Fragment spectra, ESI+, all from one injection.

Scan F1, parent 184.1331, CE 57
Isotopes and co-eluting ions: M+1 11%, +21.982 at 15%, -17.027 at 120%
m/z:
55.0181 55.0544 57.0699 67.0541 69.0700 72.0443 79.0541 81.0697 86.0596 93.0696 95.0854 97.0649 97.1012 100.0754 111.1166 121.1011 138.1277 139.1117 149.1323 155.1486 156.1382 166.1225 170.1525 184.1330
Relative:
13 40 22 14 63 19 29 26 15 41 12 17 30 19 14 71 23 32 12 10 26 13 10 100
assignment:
[C3H3O+] [C4H7+] [C4H9+] [C5H7+] [C5H9+] [C3H6NO+] [C6H7+] [C6H9+] [C4H8NO+ loss of C6H10O] [C7H9+ loss of C3H9NO2] [C7H11+ loss of C3H7NO2] [C6H9O+ loss of C4H9NO] [C7H13+ loss of C3H5NO2] [C5H10NO+ loss of C5H8O] [C8H15+ loss of C2H3NO2] [C9H13+ loss of CH5NO2] [C9H16N+ loss of CH2O2] [C9H15O+ loss of CH3NO] - - [C9H18NO+ loss of CO] [C10H16NO+ loss of H2O] - [C10H18NO2+ (precursor)]
-> Composition C10H18NO2+; not identified further. Estimated probability 1.00. RT = 1.4 min

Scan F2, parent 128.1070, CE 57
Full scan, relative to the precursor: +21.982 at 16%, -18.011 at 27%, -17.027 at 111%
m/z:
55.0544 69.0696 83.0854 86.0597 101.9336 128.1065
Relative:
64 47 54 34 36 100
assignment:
[C4H7+ loss of C3H7NO] [C5H9+ loss of C2H5NO] [C6H11+ loss of CH3NO] [C4H8NO+ loss of C3H6] - [C7H14NO+ (precursor)]
-> Composition C7H14NO+; not identified further. Estimated probability 1.00. RT = 1.4 min

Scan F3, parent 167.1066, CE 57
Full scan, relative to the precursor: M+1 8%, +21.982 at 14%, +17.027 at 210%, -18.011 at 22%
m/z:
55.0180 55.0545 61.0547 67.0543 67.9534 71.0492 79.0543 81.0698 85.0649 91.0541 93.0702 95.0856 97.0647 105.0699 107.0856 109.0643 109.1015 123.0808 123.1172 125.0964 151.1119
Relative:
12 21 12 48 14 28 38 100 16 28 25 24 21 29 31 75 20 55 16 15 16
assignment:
[C3H3O+] [C4H7+] - [C5H7+] - [C4H7O+ loss of C6H8O] [C6H7+ loss of C4H8O2] [C6H9+ loss of C4H6O2] [C5H9O+ loss of C5H6O] [C7H7+ loss of C3H8O2] [C7H9+ loss of C3H6O2] [C7H11+ loss of C3H4O2] [C6H9O+ loss of C4H6O] [C8H9+ loss of C2H6O2] [C8H11+ loss of C2H4O2] [C7H9O+ loss of C3H6O] [C8H13+ loss of C2H2O2] [C8H11O+ loss of C2H4O] [C9H15+ loss of CO2] [C8H13O+ loss of C2H2O] -
-> Composition C10H15O2+; not identified further. Estimated probability 0.99. RT = 1.4 min

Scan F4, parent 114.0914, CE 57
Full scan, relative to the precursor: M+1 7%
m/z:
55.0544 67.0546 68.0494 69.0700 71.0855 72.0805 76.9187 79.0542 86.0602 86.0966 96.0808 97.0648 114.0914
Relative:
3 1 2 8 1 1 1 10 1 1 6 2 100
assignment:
[C4H7+ loss of C2H5NO] [C5H7+ loss of CH5NO] [C4H6N+ loss of C2H6O] [C5H9+ loss of CH3NO] [C5H11+ loss of HNCO] [C4H10N+ loss of C2H2O] - [C6H7+ loss of H2O + NH3] [C4H8NO+ loss of C2H4] [C5H12N+ loss of CO] [C6H10N+ loss of H2O] [C6H9O+ loss of NH3] [C6H12NO+ (precursor)]
-> Composition C6H12NO+; not identified further. Estimated probability 1.00. RT = 1.4 min

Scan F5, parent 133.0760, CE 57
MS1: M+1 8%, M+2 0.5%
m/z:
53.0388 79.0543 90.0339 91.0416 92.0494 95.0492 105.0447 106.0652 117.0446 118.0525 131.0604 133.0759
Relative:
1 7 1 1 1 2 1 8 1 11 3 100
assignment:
[C4H5+ loss of C4H4N2] [C6H7+ loss of C2H2N2] [C6H4N+ loss of C2H5N] - [C6H6N+ loss of C2H3N] - [C6H5N2+ loss of C2H4] [C7H8N+ loss of HCN] [C7H5N2+ loss of CH4] [C7H6N2+•] - [C8H9N2+ (precursor)]
-> Composition C8H9N2+; not identified further. Estimated probability 1.00. RT = 1.4 min

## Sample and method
Instrument: Thermo Q Exactive HF hybrid Orbitrap
Run type: blank
Study: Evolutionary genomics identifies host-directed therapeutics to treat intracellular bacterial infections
